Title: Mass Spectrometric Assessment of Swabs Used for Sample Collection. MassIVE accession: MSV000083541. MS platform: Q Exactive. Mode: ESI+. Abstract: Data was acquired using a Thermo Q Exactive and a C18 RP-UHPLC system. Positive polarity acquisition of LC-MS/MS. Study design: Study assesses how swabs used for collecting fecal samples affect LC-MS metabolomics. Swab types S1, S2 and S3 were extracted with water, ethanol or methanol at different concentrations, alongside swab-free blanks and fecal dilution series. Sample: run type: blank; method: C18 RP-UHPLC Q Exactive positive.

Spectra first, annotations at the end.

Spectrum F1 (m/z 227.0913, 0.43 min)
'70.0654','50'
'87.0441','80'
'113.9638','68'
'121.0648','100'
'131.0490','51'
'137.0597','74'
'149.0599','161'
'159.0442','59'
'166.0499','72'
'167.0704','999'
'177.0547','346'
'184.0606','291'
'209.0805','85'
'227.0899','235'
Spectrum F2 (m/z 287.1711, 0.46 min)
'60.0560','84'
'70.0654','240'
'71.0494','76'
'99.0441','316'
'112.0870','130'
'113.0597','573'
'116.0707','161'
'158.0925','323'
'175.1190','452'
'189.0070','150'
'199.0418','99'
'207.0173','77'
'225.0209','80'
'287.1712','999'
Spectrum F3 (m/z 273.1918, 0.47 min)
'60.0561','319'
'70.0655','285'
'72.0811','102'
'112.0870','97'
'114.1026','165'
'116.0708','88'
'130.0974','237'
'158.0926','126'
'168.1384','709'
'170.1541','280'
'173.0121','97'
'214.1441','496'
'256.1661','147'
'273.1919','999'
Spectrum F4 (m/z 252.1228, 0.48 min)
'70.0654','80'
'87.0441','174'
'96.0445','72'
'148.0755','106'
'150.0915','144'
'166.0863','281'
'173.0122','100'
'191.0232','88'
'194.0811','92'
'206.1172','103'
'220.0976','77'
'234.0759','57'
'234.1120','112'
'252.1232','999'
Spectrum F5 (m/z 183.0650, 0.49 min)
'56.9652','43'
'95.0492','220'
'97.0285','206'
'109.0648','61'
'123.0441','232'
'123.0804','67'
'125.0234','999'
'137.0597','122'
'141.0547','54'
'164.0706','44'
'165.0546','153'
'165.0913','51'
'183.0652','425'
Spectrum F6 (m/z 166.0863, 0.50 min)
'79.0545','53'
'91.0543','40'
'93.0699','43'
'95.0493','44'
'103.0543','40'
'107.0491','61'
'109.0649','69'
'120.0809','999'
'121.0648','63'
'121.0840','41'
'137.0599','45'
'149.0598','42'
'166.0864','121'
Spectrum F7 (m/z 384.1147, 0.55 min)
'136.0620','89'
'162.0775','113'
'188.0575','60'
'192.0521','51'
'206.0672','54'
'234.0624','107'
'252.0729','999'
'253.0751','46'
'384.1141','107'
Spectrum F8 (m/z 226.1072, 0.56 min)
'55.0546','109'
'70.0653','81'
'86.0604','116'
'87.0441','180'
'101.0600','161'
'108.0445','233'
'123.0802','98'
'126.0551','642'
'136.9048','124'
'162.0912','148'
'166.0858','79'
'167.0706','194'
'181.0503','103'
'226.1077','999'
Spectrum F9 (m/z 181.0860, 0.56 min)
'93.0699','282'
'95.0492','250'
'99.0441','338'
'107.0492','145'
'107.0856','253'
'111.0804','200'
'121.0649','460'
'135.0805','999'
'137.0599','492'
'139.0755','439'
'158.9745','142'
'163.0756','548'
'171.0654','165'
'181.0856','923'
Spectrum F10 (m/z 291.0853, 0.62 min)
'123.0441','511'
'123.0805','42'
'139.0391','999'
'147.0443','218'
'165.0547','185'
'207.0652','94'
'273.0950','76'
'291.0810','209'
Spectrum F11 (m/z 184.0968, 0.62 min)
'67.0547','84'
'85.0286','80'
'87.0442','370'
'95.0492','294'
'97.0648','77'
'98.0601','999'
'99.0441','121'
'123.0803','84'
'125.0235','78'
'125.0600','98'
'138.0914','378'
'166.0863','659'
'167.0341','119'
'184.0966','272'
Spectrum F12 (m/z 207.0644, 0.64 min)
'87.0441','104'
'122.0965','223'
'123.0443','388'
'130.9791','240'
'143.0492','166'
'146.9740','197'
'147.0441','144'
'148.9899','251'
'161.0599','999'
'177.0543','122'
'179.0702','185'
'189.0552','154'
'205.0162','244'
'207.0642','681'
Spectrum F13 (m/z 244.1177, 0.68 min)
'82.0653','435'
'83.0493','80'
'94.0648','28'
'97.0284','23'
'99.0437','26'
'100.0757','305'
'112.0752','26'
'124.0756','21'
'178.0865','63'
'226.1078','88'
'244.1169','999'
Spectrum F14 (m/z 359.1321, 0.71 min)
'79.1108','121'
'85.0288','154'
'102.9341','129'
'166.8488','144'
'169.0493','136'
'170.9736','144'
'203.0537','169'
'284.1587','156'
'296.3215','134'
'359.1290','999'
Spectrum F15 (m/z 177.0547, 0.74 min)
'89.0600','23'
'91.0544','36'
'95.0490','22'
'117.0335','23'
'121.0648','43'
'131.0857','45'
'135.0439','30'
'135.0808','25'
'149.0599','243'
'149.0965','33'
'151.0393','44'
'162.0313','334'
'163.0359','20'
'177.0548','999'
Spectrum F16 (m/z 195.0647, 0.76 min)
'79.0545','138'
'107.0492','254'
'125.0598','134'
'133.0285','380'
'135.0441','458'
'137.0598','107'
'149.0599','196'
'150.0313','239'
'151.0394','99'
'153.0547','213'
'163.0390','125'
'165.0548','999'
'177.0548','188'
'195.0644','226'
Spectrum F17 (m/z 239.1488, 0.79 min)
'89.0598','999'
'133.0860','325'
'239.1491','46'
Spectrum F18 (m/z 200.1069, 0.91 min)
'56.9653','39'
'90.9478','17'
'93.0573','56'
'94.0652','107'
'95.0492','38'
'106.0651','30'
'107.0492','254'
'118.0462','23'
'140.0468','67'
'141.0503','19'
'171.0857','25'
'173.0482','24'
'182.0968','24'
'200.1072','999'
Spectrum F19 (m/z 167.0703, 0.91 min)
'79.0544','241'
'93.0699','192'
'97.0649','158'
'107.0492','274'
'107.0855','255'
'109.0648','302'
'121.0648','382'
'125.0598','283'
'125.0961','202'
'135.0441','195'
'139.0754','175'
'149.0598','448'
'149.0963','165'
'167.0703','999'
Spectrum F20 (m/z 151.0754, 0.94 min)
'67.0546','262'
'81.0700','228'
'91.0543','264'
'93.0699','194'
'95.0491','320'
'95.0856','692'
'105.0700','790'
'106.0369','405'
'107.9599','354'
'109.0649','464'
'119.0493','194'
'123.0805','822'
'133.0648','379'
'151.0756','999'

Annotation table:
F1 (227.0913): Ion C11H15O5+, likely [M+H]+ of C11H14O5; structure open.
Fragment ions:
- 87.0441 C4H7O2+
- 121.0648 C8H9O+
- 131.0490 C9H7O+ (C2H8O4 lost)
- 137.0597 C8H9O2+ (C3H6O3 lost)
- 149.0599 C9H9O2+ (C2H6O3 lost)
- 159.0442 C10H7O2+ (CH8O3 lost)
- 167.0704 C9H11O3+ (C2H4O2 lost)
- 177.0547 C10H9O3+ (CH6O2 lost)
- 209.0805 C11H13O4+ (H2O lost)
- 227.0899 C11H15O5+ (precursor)
F2 (287.1711): Ion C12H23N4O4+, likely [M+H]+ of C12H22N4O4; structure open. Class: Carboxylic acids and derivatives.
Candidates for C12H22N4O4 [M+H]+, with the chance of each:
- CC(=O)CCCC(=O)NC(CCCNC(=N)N)C(=O)O (in silico) (13%)
- CCC(=O)CCC(=O)NC(CCCNC(=N)N)C(=O)O (in silico) (3%)
- not listed (84%)
Fragment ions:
- 70.0654 C4H8N+
- 71.0494 C4H7O+
- 99.0441 C5H7O2+
- 112.0870 C5H10N3+
- 113.0597 C6H9O2+
- 116.0707 C5H10NO2+
- 158.0925 C6H12N3O2+
- 175.1190 C6H15N4O2+
- 287.1712 C12H23N4O4+ (precursor)
F3 (273.1918): Ion C12H25N4O3+, likely [M+H]+ of C12H24N4O3; structure open. Class: Carboxylic acids and derivatives.
Fragment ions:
- 70.0655 C4H8N+
- 72.0811 C4H10N+
- 112.0870 C5H10N3+
- 114.1026 C5H12N3+
- 116.0708 C5H10NO2+
- 130.0974 C5H12N3O+
- 158.0926 C6H12N3O2+
- 168.1384 C10H18NO+
- 170.1541 C10H20NO+
- 214.1441 C11H20NO3+ (CH5N3 lost)
- 256.1661 C12H22N3O3+ (NH3 lost)
- 273.1919 C12H25N4O3+ (precursor)
F4 (252.1228): Ion formula C13H18NO4+; adduct and structure open.
Fragment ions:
- 70.0654 C4H8N+
- 87.0441 C4H7O2+
- 96.0445 C5H6NO+
- 148.0755 C9H10NO+
- 150.0915 C9H12NO+
- 166.0863 C9H12NO2+ (C4H6O2 lost)
- 194.0811 C10H12NO3+ (C3H6O lost)
- 206.1172 C12H16NO2+ (CH2O2 lost)
- 220.0976 C12H14NO3+ (CH4O lost)
- 234.1120 C13H16NO3+ (H2O lost)
- 252.1232 C13H18NO4+ (precursor)
F5 (183.0650): Ion C9H11O4+, likely [M+H]+ of C9H10O4; structure open.
Fragment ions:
- 95.0492 C6H7O+ (C3H4O3 lost)
- 97.0285 C5H5O2+ (C4H6O2 lost)
- 109.0648 C7H9O+ (C2H2O3 lost)
- 123.0441 C7H7O2+ (C2H4O2 lost)
- 125.0234 C6H5O3+ (C3H6O lost)
- 137.0597 C8H9O2+ (CH2O2 lost)
- 141.0547 C7H9O3+ (C2H2O lost)
- 165.0546 C9H9O3+ (H2O lost)
- 183.0652 C9H11O4+ (precursor)
F6 (166.0863): Ion formula C9H12NO2+; adduct and structure open. Possibly an in-source product of F4.
Fragment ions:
- 79.0545 C6H7+ (C3H5NO2 lost)
- 91.0543 C7H7+ (C2H5NO2 lost)
- 93.0699 C7H9+ (C2H3NO2 lost)
- 95.0493 C6H7O+ (C3H5NO lost)
- 103.0543 C8H7+ (CH5NO2 lost)
- 107.0491 C7H7O+ (C2H5NO lost)
- 109.0649 C7H9O+ (C2H3NO lost)
- 120.0809 C8H10N+ (CH2O2 lost)
- 121.0648 C8H9O+ (CH3NO lost)
- 137.0599 C8H9O2+ (CH3N lost)
- 149.0598 C9H9O2+ (NH3 lost)
- 166.0864 C9H12NO2+ (precursor)
F7 (384.1147): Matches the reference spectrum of S-N6-succinyladenosine. Formula C14H17N5O8, ion [M+H]+, structure C(=O)(O)CC(Nc1ncnc2c1ncn2C1OC(CO)C(O)C1O)C(=O)O. (Nucleosides, nucleotides, and analogues > Purine nucleosides).
Fragment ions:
- 136.0620 C5H6N5+ protonated adenine
- 162.0775 C7H8N5+
- 188.0575 C8H6N5O+
- 192.0521 C7H6N5O2+
- 206.0672 C8H8N5O2+
- 234.0624 C9H8N5O3+
- 252.0729 C9H10N5O4+ (piece *n1cnc2c(NC(CC(=O)O)C(=O)O)ncnc21)
- 384.1141 C14H18N5O8+ (precursor)
F8 (226.1072): Ion C11H16NO4+, likely [M+H]+ of C11H15NO4; structure open.
Fragment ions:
- 55.0546 C4H7+
- 70.0653 C4H8N+
- 86.0604 C4H8NO+
- 87.0441 C4H7O2+
- 101.0600 C5H9O2+
- 108.0445 C6H6NO+
- 126.0551 C6H8NO2+
- 162.0912 C10H12NO+ (CH2O2 + H2O lost)
- 166.0858 C9H12NO2+ (C2H4O2 lost)
- 167.0706 C9H11O3+ (C2H5NO lost)
- 181.0503 C9H9O4+ (C2H7N lost)
- 226.1077 C11H16NO4+ (precursor)
F9 (181.0860): Ion formula C10H13O3+; adduct and structure open.
Fragment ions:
- 93.0699 C7H9+ (C3H4O3 lost)
- 95.0492 C6H7O+ (C4H6O2 lost)
- 99.0441 C5H7O2+ (C5H6O lost)
- 107.0492 C7H7O+ (C3H6O2 lost)
- 107.0856 C8H11+ (C2H2O3 lost)
- 111.0804 C7H11O+ (C3H2O2 lost)
- 121.0649 C8H9O+ (C2H4O2 lost)
- 135.0805 C9H11O+ (CH2O2 lost)
- 137.0599 C8H9O2+ (C2H4O lost)
- 139.0755 C8H11O2+ (C2H2O lost)
- 163.0756 C10H11O2+ (H2O lost)
- 181.0856 C10H13O3+ (precursor)
F10 (291.0853): [M+H]+, C15H14O6, Oc1cc(O)c2c(c1)OC(c1ccc(O)c(O)c1)C(O)C2, epicatechin [level 2] The spectrum does not separate it from 3`,4,4`,5,7-Pentahydroxyflavan (Oc1cc(O)c2c(c1)OC(c1ccc(O)c(O)c1)CC2O). Compound class: Phenylpropanoids and polyketides / Flavonoids.
Fragment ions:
- 123.0441 C7H7O2+
- 139.0391 C7H7O3+
- 147.0443 C9H7O2+
- 165.0547 C9H9O3+
- 207.0652 C11H11O4+ (C4H4O2 lost)
F11 (184.0968): Ion formula C9H14NO3+; adduct and structure open.
Candidates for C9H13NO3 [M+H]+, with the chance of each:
- 4-(pent-4-ynoylamino)butanoic acid, C#CCCC(=O)NCCCC(=O)O (11%)
- not listed (89%)
Fragment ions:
- 67.0547 C5H7+
- 85.0286 C4H5O2+ (C5H9NO lost)
- 87.0442 C4H7O2+ (C5H7NO lost)
- 95.0492 C6H7O+ (C3H7NO2 lost)
- 97.0648 C6H9O+ (C3H5NO2 lost)
- 98.0601 C5H8NO+ (C4H6O2 lost)
- 99.0441 C5H7O2+ (C4H7NO lost)
- 125.0235 C6H5O3+ (C3H9N lost)
- 125.0600 C7H9O2+ (C2H5NO lost)
- 138.0914 C8H12NO+ (CH2O2 lost)
- 166.0863 C9H12NO2+ (H2O lost)
- 184.0966 C9H14NO3+ (precursor)
F12 (207.0644): Ion formula C11H11O4+; adduct and structure open.
Fragment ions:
- 87.0441 C4H7O2+
- 123.0443 C7H7O2+ (C4H4O2 lost)
- 143.0492 C10H7O+ (CH2O2 + H2O lost)
- 147.0441 C9H7O2+ (C2H4O2 lost)
- 161.0599 C10H9O2+ (CH2O2 lost)
- 177.0543 C10H9O3+ (CH2O lost)
- 179.0702 C10H11O3+ (CO lost)
- 189.0552 C11H9O3+ (H2O lost)
- 207.0642 C11H11O4+ (precursor)
F13 (244.1177): Ion formula C11H18NO5+; adduct and structure open.
Fragment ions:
- 82.0653 C5H8N+
- 83.0493 C5H7O+
- 94.0648 C6H8N+
- 97.0284 C5H5O2+
- 99.0437 C5H7O2+
- 100.0757 C5H10NO+
- 112.0752 C6H10NO+
- 124.0756 C7H10NO+
- 178.0865 C10H12NO2+ (CH6O3 lost)
- 226.1078 C11H16NO4+ (H2O lost)
- 244.1169 C11H18NO5+ (precursor)
F14 (359.1321): No confident match or formula.
F15 (177.0547): Ion formula C10H9O3+; adduct and structure open. Co-elutes with F16, which gives this ion as a fragment: possibly formed in the source.
Fragment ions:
- 91.0544 C7H7+ (C3H2O3 lost)
- 95.0490 C6H7O+ (C4H2O2 lost)
- 117.0335 C8H5O+ (C2H4O2 lost)
- 121.0648 C8H9O+ (C2O2 lost)
- 135.0439 C8H7O2+ (C2H2O lost)
- 149.0599 C9H9O2+ (CO lost)
- 151.0393 C8H7O3+ (C2H2 lost)
- 162.0313 C9H6O3+•
- 177.0548 C10H9O3+ (precursor)
F16 (195.0647): Ion C10H11O4+, likely [M+H]+ of C10H10O4; structure open.
Fragment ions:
- 79.0545 C6H7+
- 107.0492 C7H7O+ (C3H4O3 lost)
- 125.0598 C7H9O2+ (C3H2O2 lost)
- 133.0285 C8H5O2+ (C2H6O2 lost)
- 135.0441 C8H7O2+ (C2H4O2 lost)
- 137.0598 C8H9O2+ (C2H2O2 lost)
- 149.0599 C9H9O2+ (CH2O2 lost)
- 150.0313 C8H6O3+•
- 151.0394 C8H7O3+ (C2H4O lost)
- 153.0547 C8H9O3+ (C2H2O lost)
- 163.0390 C9H7O3+ (CH4O lost)
- 165.0548 C9H9O3+ (CH2O lost)
- 177.0548 C10H9O3+ (H2O lost)
- 195.0644 C10H11O4+ (precursor)
F17 (239.1488): Ion formula C10H23O6+; adduct and structure open. Class: Organooxygen compounds.
Fragment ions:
- 89.0598 C4H9O2+
- 133.0860 C6H13O3+
- 239.1491 C10H23O6+ (precursor)
F18 (200.1069): Ion C13H14NO+, likely [M+H]+ of C13H13NO; structure open.
Fragment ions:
- 93.0573 C6H7N+•
- 94.0652 C6H8N+
- 95.0492 C6H7O+
- 106.0651 C7H8N+ (C6H6O lost)
- 107.0492 C7H7O+ (C6H7N lost)
- 182.0968 C13H12N+ (H2O lost)
- 200.1072 C13H14NO+ (precursor)
F19 (167.0703): Ion formula C9H11O3+; adduct and structure open.
Fragment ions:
- 79.0544 C6H7+ (C3H4O3 lost)
- 93.0699 C7H9+ (C2H2O3 lost)
- 97.0649 C6H9O+ (C3H2O2 lost)
- 107.0492 C7H7O+ (C2H4O2 lost)
- 109.0648 C7H9O+ (C2H2O2 lost)
- 121.0648 C8H9O+ (CH2O2 lost)
- 125.0598 C7H9O2+ (C2H2O lost)
- 135.0441 C8H7O2+ (CH4O lost)
- 139.0754 C8H11O2+ (CO lost)
- 149.0598 C9H9O2+ (H2O lost)
- 167.0703 C9H11O3+ (precursor)
F20 (151.0754): Ion formula C9H11O2+; adduct and structure open.
Fragment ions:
- 67.0546 C5H7+ (C4H4O2 lost)
- 81.0700 C6H9+ (C3H2O2 lost)
- 91.0543 C7H7+ (C2H4O2 lost)
- 93.0699 C7H9+ (C2H2O2 lost)
- 95.0491 C6H7O+ (C3H4O lost)
- 95.0856 C7H11+ (C2O2 lost)
- 105.0700 C8H9+ (CH2O2 lost)
- 109.0649 C7H9O+ (C2H2O lost)
- 119.0493 C8H7O+ (CH4O lost)
- 133.0648 C9H9O+ (H2O lost)
- 151.0756 C9H11O2+ (precursor)
